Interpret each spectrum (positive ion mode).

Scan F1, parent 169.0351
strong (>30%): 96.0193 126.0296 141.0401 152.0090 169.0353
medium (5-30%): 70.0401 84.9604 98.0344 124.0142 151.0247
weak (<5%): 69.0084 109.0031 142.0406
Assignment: [M+H]+, C5H4N4O3, O=c1[nH]c(=O)c2[nH]c(=O)[nH]c2[nH]1, Uric acid [level 2]. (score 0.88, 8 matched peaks). It comes off at 19 s.

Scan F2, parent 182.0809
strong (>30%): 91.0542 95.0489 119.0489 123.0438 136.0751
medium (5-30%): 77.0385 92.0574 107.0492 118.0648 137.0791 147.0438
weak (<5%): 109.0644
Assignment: Level 2: Tyrosine | C9H11NO3 | [M+H]+ | NC(Cc1ccc(O)cc1)C(=O)O. It comes off at 20 s.

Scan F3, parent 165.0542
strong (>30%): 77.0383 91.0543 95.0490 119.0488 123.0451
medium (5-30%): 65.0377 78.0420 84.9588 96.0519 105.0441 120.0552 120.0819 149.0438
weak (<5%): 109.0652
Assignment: Composition C9H9O3+; not identified further. This ion alone may not settle the call. Estimated probability 0.91. It comes off at 20 s.

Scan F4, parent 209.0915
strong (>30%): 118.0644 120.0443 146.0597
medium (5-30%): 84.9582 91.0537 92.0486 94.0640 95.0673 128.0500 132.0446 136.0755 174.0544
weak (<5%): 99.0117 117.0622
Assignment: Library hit: Kynurenine; C10H12N2O3; [M+H]+; Nc1ccccc1C(=O)CC(N)C(=O)O. Isomers are not excluded. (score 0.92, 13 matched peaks). It comes off at 28 s.

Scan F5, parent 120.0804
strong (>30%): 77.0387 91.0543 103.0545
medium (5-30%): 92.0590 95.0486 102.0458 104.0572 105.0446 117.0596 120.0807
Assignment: Composition C8H10N+; not identified further. Estimated probability 1.00. It comes off at 32 s.

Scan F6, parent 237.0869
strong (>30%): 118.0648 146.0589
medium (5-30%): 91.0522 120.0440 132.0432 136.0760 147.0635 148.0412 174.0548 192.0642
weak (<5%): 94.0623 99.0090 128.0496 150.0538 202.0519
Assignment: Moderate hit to Formylkynurenine, NC(CC(=O)c1ccccc1NC=O)C(=O)O; C11H12N2O4 as [M+H]+. The formula is firmer than the structure. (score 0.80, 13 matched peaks). It comes off at 32 s.

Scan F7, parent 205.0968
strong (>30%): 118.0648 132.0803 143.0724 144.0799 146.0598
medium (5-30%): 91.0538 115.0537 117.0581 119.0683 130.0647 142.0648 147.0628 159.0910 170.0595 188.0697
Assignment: Tryptophan, C11H12N2O2, [M+H]+, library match (level 2). SMILES NC(Cc1c[nH]c2ccccc12)C(=O)O. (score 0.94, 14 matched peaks). It comes off at 60 s.

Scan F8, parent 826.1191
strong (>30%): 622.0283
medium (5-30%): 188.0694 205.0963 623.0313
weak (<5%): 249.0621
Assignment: Unknown. It comes off at 63 s.

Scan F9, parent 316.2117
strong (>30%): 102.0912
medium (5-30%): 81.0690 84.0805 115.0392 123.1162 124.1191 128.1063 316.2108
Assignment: Likely formula C16H29NO5 ([M+H]+, ion C16H30NO5+). Estimated probability 0.91. It comes off at 176 s.
Candidates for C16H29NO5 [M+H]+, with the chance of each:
- 0.11 COC(=O)CCC(=O)OCCN1C(C)(C)CC(O)CC1(C)C
- 0.03 CC1(C)CC(OC(=O)CCCC(=O)O)CC(C)(C)N1CCO (in silico)
- 0.03 COC(=O)CCC(=O)OC1CC(C)(C)N(CCO)C(C)(C)C1 (in silico)
- 0.83 not listed

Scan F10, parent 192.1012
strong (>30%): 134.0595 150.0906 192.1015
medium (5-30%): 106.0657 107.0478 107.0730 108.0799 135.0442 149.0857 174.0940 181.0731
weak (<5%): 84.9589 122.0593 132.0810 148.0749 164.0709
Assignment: Composition C11H14NO2+; not identified further. Class: Pyridines and derivatives. Estimated probability 1.00. It comes off at 177 s.

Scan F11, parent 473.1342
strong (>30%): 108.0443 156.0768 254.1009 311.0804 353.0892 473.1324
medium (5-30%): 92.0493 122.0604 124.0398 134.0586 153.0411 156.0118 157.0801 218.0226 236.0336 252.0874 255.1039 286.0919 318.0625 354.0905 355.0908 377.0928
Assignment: Likely formula C18H24N4O9S ([M+H]+, ion C18H25N4O9S+). Estimated probability 0.98. It comes off at 223 s.
Candidates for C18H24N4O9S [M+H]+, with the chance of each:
- 0.18 COc1cc(NS(=O)(=O)c2ccc(NC3OC(CO)C(O)C(O)C3O)cc2)nc(OC)n1 (in silico)
- 0.82 not listed

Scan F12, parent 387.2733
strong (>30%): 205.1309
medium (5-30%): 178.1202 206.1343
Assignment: Composition C20H36N4NaO2+; not identified further. Estimated probability 0.98. It comes off at 252 s.

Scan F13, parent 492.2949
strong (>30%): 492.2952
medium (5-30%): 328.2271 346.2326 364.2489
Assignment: Composition C27H42NO7+; not identified further. Estimated probability 0.92. It comes off at 280 s.

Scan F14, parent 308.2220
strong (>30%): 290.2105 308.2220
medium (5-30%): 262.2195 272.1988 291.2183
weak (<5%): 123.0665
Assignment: Likely formula C18H29NO3 ([M+H]+, ion C18H30NO3+). Estimated probability 0.99. It comes off at 286 s.
Candidates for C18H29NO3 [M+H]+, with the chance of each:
- 0.06 1-hydroxy-12-(5-hydroxy-6-methylpyridin-2-yl)dodecan-6-one, Cc1nc(CCCCCCC(=O)CCCCCO)ccc1O
- 0.04 12-(4-hydroxyanilino)dodecanoic acid, O=C(O)CCCCCCCCCCCNc1ccc(O)cc1
- 0.03 O=C(O)CC1(CN2CC3(CCCCC3)CC2=O)CCCCC1
- 0.87 not listed

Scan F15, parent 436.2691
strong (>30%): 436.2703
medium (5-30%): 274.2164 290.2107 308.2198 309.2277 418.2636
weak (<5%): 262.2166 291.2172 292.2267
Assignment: Composition C24H38NO6+; not identified further. Estimated probability 0.99. It comes off at 292 s.

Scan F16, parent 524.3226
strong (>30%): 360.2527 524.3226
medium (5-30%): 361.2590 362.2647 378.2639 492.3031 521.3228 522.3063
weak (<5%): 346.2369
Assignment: Likely formula C28H45NO8 ([M+H]+, ion C28H46NO8+). Estimated probability 0.93. It comes off at 294 s.

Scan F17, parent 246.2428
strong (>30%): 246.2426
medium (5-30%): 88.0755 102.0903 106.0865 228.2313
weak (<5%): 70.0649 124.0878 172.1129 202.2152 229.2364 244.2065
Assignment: Composition C14H32NO2+; not identified further. Estimated probability 1.00. It comes off at 303 s.

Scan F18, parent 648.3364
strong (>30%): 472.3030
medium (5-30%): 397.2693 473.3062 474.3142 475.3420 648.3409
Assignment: Likely formula C32H51NO11 ([M+Na]+, ion C32H51NNaO11+). Class: Steroids and steroid derivatives. Estimated probability 0.97. It comes off at 322 s.
Candidates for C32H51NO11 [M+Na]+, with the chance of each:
- 0.14 Glycochenodeoxycholic acid 3-glucuronide, CC(CCC(=O)NCC(=O)O)C1CCC2C3C(O)CC4CC(OC5OC(C(=O)O)C(O)C(O)C5O)CCC4(C)C3CCC12C
- 0.10 CC(CCC(=O)NCC(=O)O)C1CCC2C3CCC4CC(OC5OC(C(=O)O)C(O)C(O)C5O)CCC4(C)C3CC(O)C12C (in silico)
- 0.76 not listed

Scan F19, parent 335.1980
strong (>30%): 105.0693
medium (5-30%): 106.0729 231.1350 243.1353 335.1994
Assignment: Likely formula C19H22N6 ([M+H]+, ion C19H23N6+). Estimated probability 0.98. It comes off at 330 s.
Candidates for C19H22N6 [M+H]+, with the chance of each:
- 0.05 2-N,4-N-bis(2-phenylethyl)-1,3,5-triazine-2,4,6-triamine, Nc1nc(NCCc2ccccc2)nc(NCCc2ccccc2)n1
- 0.05 Cc1ccccc1CNc1nc(N)nc(NCc2ccccc2C)n1 (in silico)
- 0.03 Cc1ccc(CNc2nc(N)nc(NCc3ccc(C)cc3)n2)cc1 (in silico)
- 0.87 not listed

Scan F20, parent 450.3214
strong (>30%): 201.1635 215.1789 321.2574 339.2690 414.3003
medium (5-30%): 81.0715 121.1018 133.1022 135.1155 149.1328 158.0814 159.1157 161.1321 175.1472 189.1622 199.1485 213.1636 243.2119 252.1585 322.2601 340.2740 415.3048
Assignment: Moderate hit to Glycoursodeoxycholic acid, CC(CCC(=O)NCC(=O)O)C1CCC2C3C(O)CC4CC(O)CCC4(C)C3CCC12C; C26H43NO5 as [M+H]+. The formula is firmer than the structure. Could also be glycodeoxycholic acid (CC(CCC(=O)NCC(=O)O)C1CCC2C3CCC4CC(O)CCC4(C)C3CC(O)C12C). It comes off at 349 s.

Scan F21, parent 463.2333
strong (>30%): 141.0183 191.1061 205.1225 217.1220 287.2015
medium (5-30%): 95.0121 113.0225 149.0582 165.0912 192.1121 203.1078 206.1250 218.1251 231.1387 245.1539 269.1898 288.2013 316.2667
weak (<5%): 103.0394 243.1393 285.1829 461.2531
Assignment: Composition C25H35O8+; not identified further. Estimated probability 0.98. It comes off at 357 s.

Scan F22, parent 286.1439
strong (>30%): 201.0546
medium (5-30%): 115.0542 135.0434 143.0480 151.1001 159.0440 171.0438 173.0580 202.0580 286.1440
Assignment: C17H19NO3, seen as [M+H]+. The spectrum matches Piperine, O=C(C=CC=Cc1ccc2c(c1)OCO2)N1CCCCC1 (MSI level 2). It comes off at 364 s.

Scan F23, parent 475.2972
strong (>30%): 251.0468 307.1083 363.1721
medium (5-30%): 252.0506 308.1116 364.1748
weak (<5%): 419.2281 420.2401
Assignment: Likely formula C28H43O4P ([M+H]+, ion C28H44O4P+). Estimated probability 0.90. It comes off at 506 s.
Candidates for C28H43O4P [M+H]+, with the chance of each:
- 0.30 bis(2,4-ditert-butylphenyl) hydrogen phosphate, CC(C)(C)c1ccc(OP(=O)(O)Oc2ccc(C(C)(C)C)cc2C(C)(C)C)c(C(C)(C)C)c1
- 0.07 bis(2,6-ditert-butylphenyl) hydrogen phosphate, CC(C)(C)c1cccc(C(C)(C)C)c1OP(=O)(O)Oc1c(C(C)(C)C)cccc1C(C)(C)C
- 0.04 CC(C)(C)CC(C)(C)c1ccc(OP(=O)(O)Oc2ccc(C(C)(C)CC(C)(C)C)cc2)cc1
- 0.03 bis(3,5-ditert-butylphenyl) hydrogen phosphate, CC(C)(C)c1cc(OP(=O)(O)Oc2cc(C(C)(C)C)cc(C(C)(C)C)c2)cc(C(C)(C)C)c1
- 0.56 not listed

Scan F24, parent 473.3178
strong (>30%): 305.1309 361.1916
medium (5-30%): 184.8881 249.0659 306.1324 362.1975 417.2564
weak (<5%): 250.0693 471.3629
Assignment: Likely formula C29H45O3P ([M+H]+, ion C29H46O3P+). Estimated probability 0.94. It comes off at 589 s.
Candidates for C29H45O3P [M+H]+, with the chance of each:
- 0.25 CC(C)(C)c1ccc(OP(C)(=O)Oc2ccc(C(C)(C)C)cc2C(C)(C)C)c(C(C)(C)C)c1
- 0.14 bis(2,4-ditert-butylphenyl) methyl phosphite, COP(Oc1ccc(C(C)(C)C)cc1C(C)(C)C)Oc1ccc(C(C)(C)C)cc1C(C)(C)C
- 0.11 Cc1cc(C(C)(C)C)c(OP(O)Oc2ccc(C(C)(C)C)cc2C(C)(C)C)c(C(C)(C)C)c1
- 0.50 not listed

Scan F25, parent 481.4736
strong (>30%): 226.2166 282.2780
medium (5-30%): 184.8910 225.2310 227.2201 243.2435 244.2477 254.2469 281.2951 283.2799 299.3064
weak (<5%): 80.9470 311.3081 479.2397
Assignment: Likely formula C30H60N2O2 ([M+H]+, ion C30H61N2O2+). Estimated probability 0.96. It comes off at 631 s.
Candidates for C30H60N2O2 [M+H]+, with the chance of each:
- 0.18 CCCCCCCCCCCCCCCC(=O)NCCNC(=O)CCCCCCCCCCC (in silico)
- 0.82 not listed

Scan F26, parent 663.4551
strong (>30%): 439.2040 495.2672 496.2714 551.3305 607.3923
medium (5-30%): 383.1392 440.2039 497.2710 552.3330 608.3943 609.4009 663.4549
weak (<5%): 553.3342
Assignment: Putatively Tris(2,4-di-tert-butylphenyl)phosphate (C42H63O4P, [M+H]+): CC(C)(C)c1ccc(OP(=O)(Oc2ccc(C(C)(C)C)cc2C(C)(C)C)Oc2ccc(C(C)(C)C)cc2C(C)(C)C)c(C(C)(C)C)c1 Isomers are not excluded. It comes off at 715 s.

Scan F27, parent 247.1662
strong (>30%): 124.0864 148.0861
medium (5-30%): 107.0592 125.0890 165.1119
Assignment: Composition C12H19N6+; not identified further. This ion alone may not settle the call. Estimated probability 0.95. It comes off at 793 s.

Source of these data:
Sample origin: Homo sapiens
Acquired on: maXis
Preparation in this study: Plasma extracts analysed by reversed-phase C18 LC-MS/MS on a maXis QTOF in positive mode.
Run details: method: C18 reversed phase, positive mode, maXis QTOF; material: blood plasma
Dataset: ONR - Human-Plasma - QTOF
